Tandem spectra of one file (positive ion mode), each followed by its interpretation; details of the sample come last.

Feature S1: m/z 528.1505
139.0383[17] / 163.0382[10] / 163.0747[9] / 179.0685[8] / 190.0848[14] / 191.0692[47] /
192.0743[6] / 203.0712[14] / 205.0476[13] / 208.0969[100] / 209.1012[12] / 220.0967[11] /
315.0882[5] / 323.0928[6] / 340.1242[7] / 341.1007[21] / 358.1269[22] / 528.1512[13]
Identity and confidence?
Likely formula C26H25NO11 ([M+H]+, ion C26H26NO11+). Class: Flavonoids. Confidence 0.98. RT = 171 s.
Peak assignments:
528.1512 = C26H26NO11+ precursor
358.1269 = C19H20NO6+
341.1007 = C19H17O6+
323.0928 = C19H15O5+
220.0967 = C12H14NO3+
208.0969 = C11H14NO3+
205.0476 = C11H9O4+
203.0712 = C12H11O3+
191.0692 = C11H11O3+
190.0848 = C11H12NO2+
179.0685 = C10H11O3+
163.0747 = C10H11O2+
163.0382 = C9H7O3+
139.0383 = C7H7O3+
Structure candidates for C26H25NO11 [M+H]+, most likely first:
O=C(OC1Cc2c(O)cc(O)c(C3CCCN3)c2OC1c1cc(O)c(O)c(O)c1)c1cc(O)c(O)c(O)c1 (in silico) 0.16
O=C(OC1Cc2c(cc(O)c(C3CCCN3)c2O)OC1c1cc(O)c(O)c(O)c1)c1cc(O)c(O)c(O)c1 (in silico) 0.04
something else 0.80

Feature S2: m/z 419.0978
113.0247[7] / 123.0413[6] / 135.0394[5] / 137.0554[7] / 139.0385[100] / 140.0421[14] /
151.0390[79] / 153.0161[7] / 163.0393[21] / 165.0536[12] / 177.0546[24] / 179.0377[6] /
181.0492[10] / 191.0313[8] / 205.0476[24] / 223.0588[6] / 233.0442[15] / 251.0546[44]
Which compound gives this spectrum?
The ion is C20H19O10+. Class: Flavonoids. Confidence 0.93. RT = 177 s.
Peak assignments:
251.0546 = C12H11O6+
233.0442 = C12H9O5+
223.0588 = C11H11O5+
205.0476 = C11H9O4+
181.0492 = C9H9O4+
177.0546 = C10H9O3+
165.0536 = C9H9O3+
163.0393 = C9H7O3+
151.0390 = C8H7O3+
139.0385 = C7H7O3+

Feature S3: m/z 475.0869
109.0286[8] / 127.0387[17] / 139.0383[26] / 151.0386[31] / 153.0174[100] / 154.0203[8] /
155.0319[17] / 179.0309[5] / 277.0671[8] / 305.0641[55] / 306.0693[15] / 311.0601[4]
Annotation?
Likely formula C22H18O12 ([M+H]+, ion C22H19O12+). Confidence 0.98. RT = 180 s.
Peak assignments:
305.0641 = C15H13O7+
153.0174 = C7H5O4+
151.0386 = C8H7O3+
139.0383 = C7H7O3+
127.0387 = C6H7O3+
109.0286 = C6H5O2+
Structure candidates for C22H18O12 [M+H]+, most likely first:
O=C(OC1C(O)c2c(O)cc(O)cc2OC1c1cc(O)c(O)c(O)c1)c1cc(O)c(O)c(O)c1 (in silico) 0.11
O=C(OC1c2c(O)cc(O)cc2OC(c2cc(O)c(O)c(O)c2)C1O)c1cc(O)c(O)c(O)c1 (in silico) 0.07
O=C(OC1(O)Cc2c(O)cc(O)cc2OC1c1cc(O)c(O)c(O)c1)c1cc(O)c(O)c(O)c1 0.03
something else 0.79

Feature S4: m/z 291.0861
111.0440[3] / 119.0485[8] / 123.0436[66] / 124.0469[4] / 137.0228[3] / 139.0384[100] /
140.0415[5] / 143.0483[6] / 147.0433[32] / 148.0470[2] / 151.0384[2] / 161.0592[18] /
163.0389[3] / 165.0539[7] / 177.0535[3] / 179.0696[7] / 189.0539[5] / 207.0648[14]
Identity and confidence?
[M+H]+, C15H14O6, Oc1cc(O)c2c(c1)OC(c1ccc(O)c(O)c1)C(O)C2, epicatechin [level 2] Alternative with the same formula: 3`,4,4`,5,7-Pentahydroxyflavan (Oc1cc(O)c2c(c1)OC(c1ccc(O)c(O)c1)CC2O). (Phenylpropanoids and polyketides > Flavonoids). RT = 182 s.
Peak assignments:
207.0648 = C11H11O4+
189.0539 = C11H9O3+
179.0696 = C10H11O3+
177.0535 = C10H9O3+
165.0539 = C9H9O3+
163.0389 = C9H7O3+
161.0592 = C10H9O2+
151.0384 = C8H7O3+
147.0433 = C9H7O2+
143.0483 = C10H7O+
139.0384 = C7H7O3+
137.0228 = C7H5O3+
123.0436 = C7H7O2+
119.0485 = C8H7O+
111.0440 = C6H7O2+

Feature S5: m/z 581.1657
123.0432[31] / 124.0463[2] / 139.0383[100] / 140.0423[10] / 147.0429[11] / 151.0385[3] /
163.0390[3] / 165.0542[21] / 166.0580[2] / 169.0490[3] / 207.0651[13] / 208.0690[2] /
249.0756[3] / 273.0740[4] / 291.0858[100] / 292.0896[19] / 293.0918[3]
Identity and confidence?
The ion is C30H29O12+. Class: Flavonoids. Confidence 1.00. RT = 184 s.
Peak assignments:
291.0858 = C15H15O6+
273.0740 = C15H13O5+
207.0651 = C11H11O4+
165.0542 = C9H9O3+
147.0429 = C9H7O2+
139.0383 = C7H7O3+
123.0432 = C7H7O2+

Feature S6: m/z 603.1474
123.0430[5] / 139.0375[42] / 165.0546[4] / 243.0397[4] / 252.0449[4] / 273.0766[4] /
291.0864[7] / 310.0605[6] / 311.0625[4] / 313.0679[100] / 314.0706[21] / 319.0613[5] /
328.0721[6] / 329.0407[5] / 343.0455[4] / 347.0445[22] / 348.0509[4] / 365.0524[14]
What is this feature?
The ion is C30H28NaO12+. Class: Flavonoids. Confidence 0.98. RT = 185 s.
Peak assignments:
343.0455 = C17H11O8+
329.0407 = C18H10NaO5+
291.0864 = C15H15O6+
273.0766 = C15H13O5+
165.0546 = C9H9O3+
139.0375 = C7H7O3+
123.0430 = C7H7O2+

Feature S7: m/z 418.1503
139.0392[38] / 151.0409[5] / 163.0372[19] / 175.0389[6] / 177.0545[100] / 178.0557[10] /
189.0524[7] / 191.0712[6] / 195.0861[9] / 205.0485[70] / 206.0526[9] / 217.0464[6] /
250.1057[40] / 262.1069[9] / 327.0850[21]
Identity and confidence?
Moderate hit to N-ethyl-2-pyrrolidinone substituted flavan-3-ols (three hydroxy groups on B-ring), CCN1C(=O)CCC1c1c(O)cc(O)c2c1OC(c1cc(O)c(O)c(O)c1)C(O)C2; C21H23NO8 as [M+H]+. The formula is firmer than the structure. Belongs to Phenylpropanoids and polyketides / Flavonoids. RT = 195 s.
Peak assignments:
250.1057 = C13H16NO4+
205.0485 = C11H9O4+
177.0545 = C10H9O3+
175.0389 = C10H7O3+
163.0372 = C9H7O3+
139.0392 = C7H7O3+

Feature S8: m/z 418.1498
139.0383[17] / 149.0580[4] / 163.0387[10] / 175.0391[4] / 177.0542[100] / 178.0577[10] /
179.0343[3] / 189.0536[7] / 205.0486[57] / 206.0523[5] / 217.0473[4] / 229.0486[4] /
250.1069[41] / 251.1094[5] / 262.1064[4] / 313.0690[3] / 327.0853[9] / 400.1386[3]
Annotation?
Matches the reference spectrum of N-ethyl-2-pyrrolidinone substituted flavan-3-ols (three hydroxy groups on B-ring). Formula C21H23NO8, ion [M+H]+, structure CCN1C(=O)CCC1c1c(O)cc(O)c2c1OC(c1cc(O)c(O)c(O)c1)C(O)C2. A positional isomer or stereoisomer could give the same spectrum. Compound class: Flavonoids. RT = 198 s.
Peak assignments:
250.1069 = C13H16NO4+
217.0473 = C12H9O4+
205.0486 = C11H9O4+
189.0536 = C11H9O3+
177.0542 = C10H9O3+
175.0391 = C10H7O3+
163.0387 = C9H7O3+
139.0383 = C7H7O3+

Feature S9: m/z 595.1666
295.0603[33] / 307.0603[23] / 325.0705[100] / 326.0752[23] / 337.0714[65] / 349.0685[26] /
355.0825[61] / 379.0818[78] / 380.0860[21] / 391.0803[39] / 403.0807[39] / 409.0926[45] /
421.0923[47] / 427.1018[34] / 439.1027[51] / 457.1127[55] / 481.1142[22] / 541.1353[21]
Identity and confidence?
Vicenin 2, C27H30O15, [M+H]+, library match (level 2). SMILES O=c1cc(-c2ccc(O)cc2)oc2c(C3OC(CO)C(O)C(O)C3O)c(O)c(C3OC(CO)C(O)C(O)C3O)c(O)c12 Ambiguous: 5,7-dihydroxy-3-(4-hydroxyphenyl)-6,8-bis[3,4,5-trihydroxy-6-(hydroxymethyl)oxan-2-yl]chromen-4-one (O=c1c(-c2ccc(O)cc2)coc2c(C3OC(CO)C(O)C(O)C3O)c(O)c(C3OC(CO)C(O)C(O)C3O)c(O)c12) fits too. Class: Phenylpropanoids and polyketides > Flavonoids. RT = 200 s.
Peak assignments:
541.1353 = C27H25O12+
457.1127 = C23H21O10+
427.1018 = C22H19O9+
355.0825 = C19H15O7+
337.0714 = C19H13O6+
325.0705 = C18H13O6+
307.0603 = C18H11O5+
295.0603 = C17H11O5+

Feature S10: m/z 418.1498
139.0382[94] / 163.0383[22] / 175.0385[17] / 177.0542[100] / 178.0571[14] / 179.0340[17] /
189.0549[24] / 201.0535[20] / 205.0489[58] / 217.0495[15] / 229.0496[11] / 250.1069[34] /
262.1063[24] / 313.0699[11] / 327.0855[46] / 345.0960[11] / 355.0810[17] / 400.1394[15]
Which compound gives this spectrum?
[M+H]+ of C21H23NO8. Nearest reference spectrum N-ethyl-2-pyrrolidinone substituted flavan-3-ols (three hydroxy groups on B-ring), CCN1C(=O)CCC1c1c(O)cc(O)c2c1OC(c1cc(O)c(O)c(O)c1)C(O)C2; the fit is partial, so an isomer is as likely. Class: Phenylpropanoids and polyketides > Flavonoids. RT = 203 s.
Peak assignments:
250.1069 = C13H16NO4+
217.0495 = C12H9O4+
205.0489 = C11H9O4+
201.0535 = C12H9O3+
189.0549 = C11H9O3+
177.0542 = C10H9O3+
175.0385 = C10H7O3+
163.0383 = C9H7O3+
139.0382 = C7H7O3+

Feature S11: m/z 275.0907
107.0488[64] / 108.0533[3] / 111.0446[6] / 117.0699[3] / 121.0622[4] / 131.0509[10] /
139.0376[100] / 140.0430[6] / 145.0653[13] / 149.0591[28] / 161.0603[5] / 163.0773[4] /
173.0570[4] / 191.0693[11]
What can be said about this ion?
Afzelechin, C15H14O5, [M+H]+, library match (level 2). SMILES Oc1ccc(C2Oc3cc(O)cc(O)c3CC2O)cc1. Compound class: Phenylpropanoids and polyketides > Flavonoids. RT = 207 s.
Peak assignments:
191.0693 = C11H11O3+
161.0603 = C10H9O2+
149.0591 = C9H9O2+
145.0653 = C10H9O+
139.0376 = C7H7O3+
117.0699 = C9H9+
111.0446 = C6H7O2+
107.0488 = C7H7O+ hydroxybenzyl

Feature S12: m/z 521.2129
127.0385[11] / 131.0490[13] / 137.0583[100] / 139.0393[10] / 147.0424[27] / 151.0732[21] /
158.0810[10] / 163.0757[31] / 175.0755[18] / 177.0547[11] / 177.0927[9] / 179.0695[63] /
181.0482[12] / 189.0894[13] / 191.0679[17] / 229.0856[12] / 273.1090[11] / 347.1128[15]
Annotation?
Unassigned. RT = 211 s

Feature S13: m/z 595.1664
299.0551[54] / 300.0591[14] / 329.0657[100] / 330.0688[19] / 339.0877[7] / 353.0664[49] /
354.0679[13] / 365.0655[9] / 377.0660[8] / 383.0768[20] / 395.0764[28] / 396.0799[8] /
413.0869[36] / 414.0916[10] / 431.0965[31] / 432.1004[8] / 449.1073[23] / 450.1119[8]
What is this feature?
The ion is C27H31O15+. Class: Flavonoids. Confidence 1.00. RT = 212 s.
Peak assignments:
449.1073 = C21H21O11+
431.0965 = C21H19O10+
413.0869 = C21H17O9+
383.0768 = C20H15O8+
353.0664 = C19H13O7+
339.0877 = C19H15O6+
329.0657 = C17H13O7+
299.0551 = C16H11O6+

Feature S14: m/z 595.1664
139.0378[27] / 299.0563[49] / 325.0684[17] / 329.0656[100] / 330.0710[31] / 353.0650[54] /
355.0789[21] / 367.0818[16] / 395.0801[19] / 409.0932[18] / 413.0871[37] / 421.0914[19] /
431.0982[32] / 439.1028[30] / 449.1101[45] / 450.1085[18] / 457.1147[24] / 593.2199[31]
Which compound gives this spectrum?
The ion is C27H31O15+. Confidence 1.00. RT = 214 s.
Peak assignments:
431.0982 = C21H19O10+
413.0871 = C21H17O9+
395.0801 = C14H19O13+
367.0818 = C20H15O7+
355.0789 = C19H15O7+
353.0650 = C19H13O7+
329.0656 = C17H13O7+
325.0684 = C18H13O6+
299.0563 = C16H11O6+
139.0378 = C7H7O3+

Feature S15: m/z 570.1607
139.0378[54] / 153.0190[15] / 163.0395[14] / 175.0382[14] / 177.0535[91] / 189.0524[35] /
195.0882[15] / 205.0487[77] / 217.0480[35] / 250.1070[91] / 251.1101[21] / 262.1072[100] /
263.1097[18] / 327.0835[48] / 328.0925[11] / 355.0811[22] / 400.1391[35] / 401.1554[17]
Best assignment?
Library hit: Purines V-VIII gallate; C28H27NO12; [M+H]+; CCN1C(=O)CCC1c1c(O)cc(O)c2c1OC(c1cc(O)c(O)c(O)c1)C(OC(=O)c1cc(O)c(O)c(O)c1)C2. Stereochemistry is not determined. RT = 228 s.
Peak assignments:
400.1391 = C21H22NO7+
355.0811 = C19H15O7+
327.0835 = C18H15O6+
262.1072 = C14H16NO4+
250.1070 = C13H16NO4+
217.0480 = C12H9O4+
205.0487 = C11H9O4+
177.0535 = C10H9O3+
175.0382 = C10H7O3+
163.0395 = C9H7O3+
153.0190 = C7H5O4+
139.0378 = C7H7O3+

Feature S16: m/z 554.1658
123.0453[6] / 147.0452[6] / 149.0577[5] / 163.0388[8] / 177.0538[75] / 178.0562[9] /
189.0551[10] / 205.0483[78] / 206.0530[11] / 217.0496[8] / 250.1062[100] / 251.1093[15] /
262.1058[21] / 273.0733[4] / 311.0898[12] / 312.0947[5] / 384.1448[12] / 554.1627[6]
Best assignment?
C28H27NO11, [M+H]+: Purines I-IV gallate or an isomer (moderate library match). CCN1C(=O)CCC1c1c(O)cc(O)c2c1OC(c1ccc(O)c(O)c1)C(OC(=O)c1cc(O)c(O)c(O)c1)C2. RT = 238 s.
Peak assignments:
554.1627 = C28H28NO11+ precursor
384.1448 = C21H22NO6+
262.1058 = C14H16NO4+
250.1062 = C13H16NO4+
205.0483 = C11H9O4+
189.0551 = C11H9O3+
177.0538 = C10H9O3+

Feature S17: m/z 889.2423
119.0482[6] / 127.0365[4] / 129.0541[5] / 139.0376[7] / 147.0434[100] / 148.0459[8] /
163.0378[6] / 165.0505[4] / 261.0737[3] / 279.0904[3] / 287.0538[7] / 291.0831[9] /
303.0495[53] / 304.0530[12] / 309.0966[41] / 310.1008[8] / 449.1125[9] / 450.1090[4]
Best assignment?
Level 3: C41H44O22 | [M+H]+ | camelliquercetiside C or isomer | CC1OC(OCC2OC(Oc3c(-c4ccc(O)c(O)c4)oc4cc(O)cc(O)c4c3=O)C(OC(=O)C=Cc3ccc(O)cc3)C(OC3OCC(O)C(O)C3O)C2O)C(O)C(O)C1O. Belongs to Phenylpropanoids and polyketides / Flavonoids. RT = 265 s.
Peak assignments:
309.0966 = C15H17O7+
303.0495 = C15H11O7+
287.0538 = C15H11O6+
147.0434 = C9H7O2+
129.0541 = C6H9O3+
119.0482 = C8H7O+

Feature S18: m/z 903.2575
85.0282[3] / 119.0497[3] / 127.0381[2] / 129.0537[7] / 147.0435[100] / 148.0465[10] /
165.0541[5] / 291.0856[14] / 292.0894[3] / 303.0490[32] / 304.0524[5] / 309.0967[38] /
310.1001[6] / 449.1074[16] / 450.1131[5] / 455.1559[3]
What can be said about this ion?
The ion is C42H47O22+. Class: Flavonoids. Confidence 0.99. RT = 265 s.
Peak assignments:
449.1074 = C21H21O11+
309.0967 = C15H17O7+
303.0490 = C15H11O7+
291.0856 = C15H15O6+
165.0541 = C9H9O3+
147.0435 = C9H7O2+
129.0537 = C6H9O3+

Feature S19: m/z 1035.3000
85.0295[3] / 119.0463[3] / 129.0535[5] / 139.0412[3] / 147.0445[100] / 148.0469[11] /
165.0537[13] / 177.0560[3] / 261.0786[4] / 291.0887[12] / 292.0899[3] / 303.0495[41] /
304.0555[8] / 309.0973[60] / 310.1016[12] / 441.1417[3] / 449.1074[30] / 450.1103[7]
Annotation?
The ion is C47H55O26+. Class: Flavonoids. Confidence 0.98. RT = 266 s.
Peak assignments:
449.1074 = C21H21O11+
309.0973 = C15H17O7+
303.0495 = C15H11O7+
165.0537 = C9H9O3+
147.0445 = C9H7O2+
129.0535 = C6H9O3+

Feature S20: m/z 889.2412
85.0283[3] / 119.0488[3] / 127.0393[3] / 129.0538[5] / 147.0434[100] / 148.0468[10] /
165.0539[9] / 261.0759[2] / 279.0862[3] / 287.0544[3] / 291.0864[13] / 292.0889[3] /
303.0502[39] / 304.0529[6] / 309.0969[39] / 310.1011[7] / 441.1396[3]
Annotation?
camelliquercetiside C, C41H44O22, [M+H]+, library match (level 2). SMILES CC1OC(OCC2OC(Oc3c(-c4ccc(O)c(O)c4)oc4cc(O)cc(O)c4c3=O)C(OC(=O)C=Cc3ccc(O)cc3)C(OC3OCC(O)C(O)C3O)C2O)C(O)C(O)C1O Isomers are not excluded. Compound class: Phenylpropanoids and polyketides / Flavonoids. RT = 267 s.
Peak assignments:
441.1396 = C20H25O11+
309.0969 = C15H17O7+
303.0502 = C15H11O7+
291.0864 = C15H15O6+
287.0544 = C15H11O6+
279.0862 = C14H15O6+
261.0759 = C14H13O5+
165.0539 = C9H9O3+
147.0434 = C9H7O2+
129.0538 = C6H9O3+
127.0393 = C6H7O3+
119.0488 = C8H7O+

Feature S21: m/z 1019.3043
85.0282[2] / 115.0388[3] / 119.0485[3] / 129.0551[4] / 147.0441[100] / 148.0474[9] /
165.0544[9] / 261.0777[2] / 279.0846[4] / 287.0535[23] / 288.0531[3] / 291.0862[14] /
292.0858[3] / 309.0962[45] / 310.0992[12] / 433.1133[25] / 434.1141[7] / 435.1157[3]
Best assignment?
The ion is C47H55O25+. Class: Flavonoids. Confidence 0.99. RT = 269 s.
Peak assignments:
433.1133 = C21H21O10+
309.0962 = C15H17O7+
291.0862 = C15H15O6+
287.0535 = C15H11O6+
165.0544 = C9H9O3+
147.0441 = C9H7O2+
129.0551 = C6H9O3+

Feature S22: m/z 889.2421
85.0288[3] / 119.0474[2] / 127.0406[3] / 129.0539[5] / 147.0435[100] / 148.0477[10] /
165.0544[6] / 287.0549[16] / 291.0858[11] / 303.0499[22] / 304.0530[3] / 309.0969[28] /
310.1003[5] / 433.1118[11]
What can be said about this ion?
Level 3: C41H44O22 | [M+H]+ | camelliquercetiside C or isomer | CC1OC(OCC2OC(Oc3c(-c4ccc(O)c(O)c4)oc4cc(O)cc(O)c4c3=O)C(OC(=O)C=Cc3ccc(O)cc3)C(OC3OCC(O)C(O)C3O)C2O)C(O)C(O)C1O. Compound class: Phenylpropanoids and polyketides > Flavonoids. RT = 270 s.
Peak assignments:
433.1118 = C21H21O10+
309.0969 = C15H17O7+
303.0499 = C15H11O7+
291.0858 = C15H15O6+
287.0549 = C15H11O6+
165.0544 = C9H9O3+
147.0435 = C9H7O2+
129.0539 = C6H9O3+

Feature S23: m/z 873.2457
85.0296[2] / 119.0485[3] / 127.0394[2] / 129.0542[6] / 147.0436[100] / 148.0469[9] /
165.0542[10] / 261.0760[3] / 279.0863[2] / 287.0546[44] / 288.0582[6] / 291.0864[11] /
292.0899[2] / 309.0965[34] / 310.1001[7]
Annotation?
camellikaempferoside A, C41H44O21, [M+H]+, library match (level 2). SMILES CC1OC(OCC2OC(Oc3c(-c4ccc(O)cc4)oc4cc(O)cc(O)c4c3=O)C(OC(=O)C=Cc3ccc(O)cc3)C(OC3OCC(O)C(O)C3O)C2O)C(O)C(O)C1O Isomers are not excluded. Class: Flavonoids. RT = 275 s.
Peak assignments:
309.0965 = C15H17O7+
291.0864 = C15H15O6+
287.0546 = C15H11O6+
279.0863 = C14H15O6+
261.0760 = C14H13O5+
165.0542 = C9H9O3+
147.0436 = C9H7O2+
129.0542 = C6H9O3+
127.0394 = C6H7O3+
119.0485 = C8H7O+

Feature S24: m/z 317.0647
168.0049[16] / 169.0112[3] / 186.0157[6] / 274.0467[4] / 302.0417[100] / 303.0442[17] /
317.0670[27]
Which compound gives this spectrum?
The ion is C16H13O7+. Class: Flavonoids. Confidence 1.00. RT = 277 s.
Peak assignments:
317.0670 = C16H13O7+ precursor
302.0417 = C15H10O7+•
168.0049 = C7H4O5+•

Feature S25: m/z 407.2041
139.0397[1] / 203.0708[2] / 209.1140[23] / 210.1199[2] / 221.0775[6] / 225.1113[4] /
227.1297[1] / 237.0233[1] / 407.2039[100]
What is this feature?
Likely formula C20H32O7 ([M+Na]+, ion C20H32NaO7+). Confidence 0.97. RT = 293 s.
Peak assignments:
407.2039 = C20H32NaO7+ precursor
225.1113 = C12H17O4+
221.0775 = C10H14NaO4+
209.1140 = C10H18NaO3+
203.0708 = C12H11O3+
139.0397 = C7H7O3+

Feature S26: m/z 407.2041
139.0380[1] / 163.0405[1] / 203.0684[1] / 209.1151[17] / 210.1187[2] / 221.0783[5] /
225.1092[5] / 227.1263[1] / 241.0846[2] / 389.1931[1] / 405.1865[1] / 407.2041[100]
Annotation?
Likely formula C20H32O7 ([M+Na]+, ion C20H32NaO7+). Confidence 0.96. RT = 295 s.
Peak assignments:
407.2041 = C20H32NaO7+ precursor
389.1931 = C20H30NaO6+
225.1092 = C10H18NaO4+
221.0783 = C10H14NaO4+
139.0380 = C7H7O3+

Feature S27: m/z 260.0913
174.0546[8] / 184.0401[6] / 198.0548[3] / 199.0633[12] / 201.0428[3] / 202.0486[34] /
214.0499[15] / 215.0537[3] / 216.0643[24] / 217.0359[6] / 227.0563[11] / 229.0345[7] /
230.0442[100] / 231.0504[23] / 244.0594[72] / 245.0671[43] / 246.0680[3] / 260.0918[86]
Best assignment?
Tentative: Kokusaginine (C14H13NO4, [M+H]+), COc1cc2nc3occc3c(OC)c2cc1OC, or a close isomer. Belongs to Quinolines and derivatives. RT = 297 s.
Peak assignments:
260.0918 = C14H14NO4+ precursor
244.0594 = C13H10NO4+
230.0442 = C12H8NO4+
216.0643 = C12H10NO3+
214.0499 = C12H8NO3+
202.0486 = C11H8NO3+
199.0633 = C12H9NO2+•
198.0548 = C12H8NO2+
174.0546 = C10H8NO2+

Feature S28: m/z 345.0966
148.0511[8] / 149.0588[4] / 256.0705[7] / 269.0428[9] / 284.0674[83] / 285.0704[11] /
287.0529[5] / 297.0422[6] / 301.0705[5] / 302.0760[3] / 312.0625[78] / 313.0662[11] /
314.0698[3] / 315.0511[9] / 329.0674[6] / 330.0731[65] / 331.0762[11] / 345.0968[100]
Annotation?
Likely formula C18H16O7 ([M+H]+, ion C18H17O7+). Class: Flavonoids. Confidence 1.00. RT = 330 s.
Peak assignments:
345.0968 = C18H17O7+ precursor
330.0731 = C17H14O7+•
315.0511 = C16H11O7+
312.0625 = C17H12O6+•
301.0705 = C16H13O6+
287.0529 = C15H11O6+
284.0674 = C16H12O5+•
269.0428 = C15H9O5+
149.0588 = C9H9O2+
Structure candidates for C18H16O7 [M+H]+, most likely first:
Cirsilineol, COc1cc(-c2cc(=O)c3c(O)c(OC)c(OC)cc3o2)ccc1O 0.50
Eupatorin, COc1ccc(-c2cc(=O)c3c(O)c(OC)c(OC)cc3o2)cc1O 0.31
something else 0.19

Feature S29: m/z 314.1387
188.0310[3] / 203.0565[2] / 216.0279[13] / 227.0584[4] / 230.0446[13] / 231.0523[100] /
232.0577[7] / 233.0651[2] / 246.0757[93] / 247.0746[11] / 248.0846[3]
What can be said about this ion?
Likely formula C18H19NO4 ([M+H]+, ion C18H20NO4+). Class: Quinolines and derivatives. Confidence 1.00. RT = 383 s.
Peak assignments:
247.0746 = C17H11O2+
246.0757 = C13H12NO4+
231.0523 = C12H9NO4+•
230.0446 = C12H8NO4+
216.0279 = C11H6NO4+
Structure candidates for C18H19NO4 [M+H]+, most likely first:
7-Isopentenyloxy-gamma-fagarine, COc1c2ccoc2nc2c(OC)c(OCC=C(C)C)ccc12 0.25
COc1ccc2c(OC)c3ccoc3nc2c1OCC=C(C)C 0.08
COc1cc(OCC=C(C)C)c2nc3occc3c(OC)c2c1 0.05
Perfamine, COc1c2c(nc3occc13)C(CC=C(C)C)(OC)C(=O)C=C2 0.03
something else 0.59

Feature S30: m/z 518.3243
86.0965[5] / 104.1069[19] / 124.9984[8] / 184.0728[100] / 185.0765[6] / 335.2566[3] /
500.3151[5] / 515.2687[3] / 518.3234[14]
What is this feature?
LPC 18:3, C26H48NO7P, [M+H]+; lysophosphatidylcholine by its class-specific fragments. RT = 390 s.
Peak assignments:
518.3234 = C26H49NO7P+ precursor
500.3151 = C26H47NO6P+
184.0728 = C5H15NO4P+
124.9984 = C2H6O4P+
104.1069 = C5H14NO+
86.0965 = C5H12N+

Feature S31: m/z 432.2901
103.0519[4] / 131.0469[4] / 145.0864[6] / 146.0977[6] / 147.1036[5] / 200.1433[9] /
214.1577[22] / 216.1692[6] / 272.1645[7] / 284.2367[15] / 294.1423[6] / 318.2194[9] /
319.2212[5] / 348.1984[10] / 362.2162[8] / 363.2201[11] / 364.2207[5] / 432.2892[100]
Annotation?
Unassigned. RT = 403 s

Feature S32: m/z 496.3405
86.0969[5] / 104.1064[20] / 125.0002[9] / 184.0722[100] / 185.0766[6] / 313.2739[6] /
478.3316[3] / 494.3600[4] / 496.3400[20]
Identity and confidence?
LPC 16:0, C24H50NO7P, [M+H]+; lysophosphatidylcholine by its class-specific fragments. The spectrum gives chain length, not branching or attachment site. RT = 420 s.
Peak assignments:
496.3400 = C24H51NO7P+ precursor
313.2739 = C19H37O3+
184.0722 = C5H15NO4P+
125.0002 = C2H6O4P+
104.1064 = C5H14NO+
86.0969 = C5H12N+

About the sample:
Source given for the study: food metagenome
Acquired on: maXis
Preparation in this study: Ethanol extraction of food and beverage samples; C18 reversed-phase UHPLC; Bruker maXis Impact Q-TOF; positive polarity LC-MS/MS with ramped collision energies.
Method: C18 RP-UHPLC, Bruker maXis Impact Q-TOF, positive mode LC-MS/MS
Extract: ethanol
Material: food and beverage
Dataset: Global Foodomics dataset 3500
Keywords: food
Accession: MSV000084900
